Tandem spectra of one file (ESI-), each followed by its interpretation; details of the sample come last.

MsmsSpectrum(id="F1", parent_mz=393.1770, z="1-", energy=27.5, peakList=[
    (57.0348, 5.3, "C3H5O-"),
    (59.0139, 100.0, "C2H3O2-"),
    (71.0140, 5.7, "C3H3O2-"),
    (85.0297, 5.0, "C4H5O2-"),
    (87.0087, 23.3, "C3H3O3-"),
    (89.0246, 7.2, "C3H5O3-"),
    (92.1086, 8.8),
    (101.0246, 6.7, "C4H5O3-"),
    (116.9286, 7.1),
    (135.0453, 5.5, "C8H7O2-"),
    (145.0872, 6.4, "C7H13O3-"),
    (171.1027, 8.6, "C9H15O3-"),
    (185.1188, 50.7, "C10H17O3-"),
    (198.7875, 5.9)
])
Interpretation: Best ion formula, uncertain: C17H29O10-. (p = 0.86).

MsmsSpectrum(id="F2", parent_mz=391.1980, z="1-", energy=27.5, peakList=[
    (59.0138, 100.0, "C2H3O2-"),
    (71.0138, 3.9),
    (101.0243, 3.8),
    (331.1767, 7.8, "C16H27O7-")
])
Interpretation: The ion is C18H31O9-. (p = 1.00).

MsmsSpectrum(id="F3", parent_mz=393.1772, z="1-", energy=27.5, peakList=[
    (59.0139, 100.0, "C2H3O2-"),
    (61.9883, 25.9),
    (71.0138, 14.3, "C3H3O2-"),
    (73.0294, 7.3, "C3H5O2-"),
    (85.0296, 7.1, "C4H5O2-"),
    (89.0245, 7.4, "C3H5O3-"),
    (101.0244, 12.4, "C4H5O3-"),
    (113.0243, 5.2, "C5H5O3-"),
    (161.0456, 3.5, "C6H9O5-"),
    (161.0822, 5.1),
    (163.0251, 8.8, "C5H7O6-"),
    (261.1344, 9.0),
    (333.1564, 13.9, "C15H25O8-"),
    (393.1770, 14.4, "C17H29O10- precursor")
])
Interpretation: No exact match. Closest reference: 2-(hydroxymethyl)-6-[[(1R,4S)-2,2,4-trimethyl-3-oxabicyclo[2.2.2]octan-5-yl]oxy]oxane-3,4,5-triol, CC1(C)OC2(C)CCC1CC2OC1OC(CO)C(O)C(O)C1O ([M+CH3COO]- 391.1974), shifted by +1.9793 (+O -CH2). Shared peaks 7, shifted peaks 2. That gives C15H26O8 ([M+CH3COO]-). The link is tentative. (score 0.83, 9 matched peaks).

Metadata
Species named by the depositors: Cercis glabra
MS platform: Q Exactive
Title: Reference metabolome of Cercis glabra, several tissues, redundant spectra removed
